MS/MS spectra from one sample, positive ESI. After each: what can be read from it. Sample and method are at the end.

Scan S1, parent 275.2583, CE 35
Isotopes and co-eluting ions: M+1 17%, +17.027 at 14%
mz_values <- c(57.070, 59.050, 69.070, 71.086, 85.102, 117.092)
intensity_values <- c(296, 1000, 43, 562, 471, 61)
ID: C16H35O3+; most likely C16H34O3 as [M+H]+. No structure assigned. (p = 0.99). Observed at 1039 s.
Candidates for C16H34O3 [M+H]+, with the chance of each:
1-(1-decoxypropan-2-yloxy)propan-2-ol, CCCCCCCCCCOCC(C)OCC(C)O, p=11%
CC(C)CCCC(C)CCOCC(C)OCC(C)O (in silico), p=8%
other, p=81%
Assigned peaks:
117.092: C6H13O2+
85.102: C6H13+
71.086: C5H11+
69.070: C5H9+
59.050: C3H7O+
57.070: C4H9+

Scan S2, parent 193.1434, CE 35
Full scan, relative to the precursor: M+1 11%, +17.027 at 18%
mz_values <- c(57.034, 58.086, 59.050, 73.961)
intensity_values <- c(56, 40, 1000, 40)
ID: The ion is C9H21O4+. (p = 0.98). Observed at 1042 s.
Candidates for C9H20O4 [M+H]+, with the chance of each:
2-[2-(2-hydroxypropoxy)propoxy]propan-1-ol, CC(O)COC(C)COC(C)CO, p=30%
CC(CO)OCCCOCCCO (in silico), p=3%
other, p=67%
Assigned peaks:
59.050: C3H7O+
57.034: C3H5O+

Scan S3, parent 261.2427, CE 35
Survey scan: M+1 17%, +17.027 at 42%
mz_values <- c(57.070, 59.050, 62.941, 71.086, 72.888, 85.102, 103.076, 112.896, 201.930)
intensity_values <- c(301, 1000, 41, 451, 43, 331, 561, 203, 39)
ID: C15H33O3+; most likely C15H32O3 as [M+H]+. No structure assigned. Likely class: Organooxygen compounds. (p = 0.97). Observed at 1041 s.
Candidates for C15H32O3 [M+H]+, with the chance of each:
1-[2-(2-methoxyethoxy)ethoxy]decane, CCCCCCCCCCOCCOCCOC, p=45%
other, p=55%
Assigned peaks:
103.076: C5H11O2+
85.102: C6H13+
71.086: C5H11+
59.050: C3H7O+
57.070: C4H9+

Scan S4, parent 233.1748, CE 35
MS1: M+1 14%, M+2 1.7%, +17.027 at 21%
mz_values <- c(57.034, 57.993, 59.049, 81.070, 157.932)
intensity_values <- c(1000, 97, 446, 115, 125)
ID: The ion is C12H25O4+. (p = 0.98). Observed at 1040 s.
Candidates, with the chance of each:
C=CCOCC(C)OCC(C)OCC(C)O as [M+H]+, p=5%
Tetrapropylene glycol, CC(O)COC(C)COC(C)COC(C)CO as [M+H-H2O]+, p=5%
other, p=90%
Assigned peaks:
81.070: C6H9+
59.049: C3H7O+
57.034: C3H5O+

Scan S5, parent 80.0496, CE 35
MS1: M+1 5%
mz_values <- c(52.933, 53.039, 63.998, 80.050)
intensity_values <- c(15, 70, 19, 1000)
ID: The ion is C5H6N+. (p = 0.99). Observed at 1042 s.
Assigned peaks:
80.050: C5H6N+ precursor
53.039: C4H5+ (loss of HCN)

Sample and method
Source: Vibrio cholerae
MS platform: Thermo Fusion Orbitrap
Strain: N16961 background
Material: bacterial cells
Method: hilic pos
Run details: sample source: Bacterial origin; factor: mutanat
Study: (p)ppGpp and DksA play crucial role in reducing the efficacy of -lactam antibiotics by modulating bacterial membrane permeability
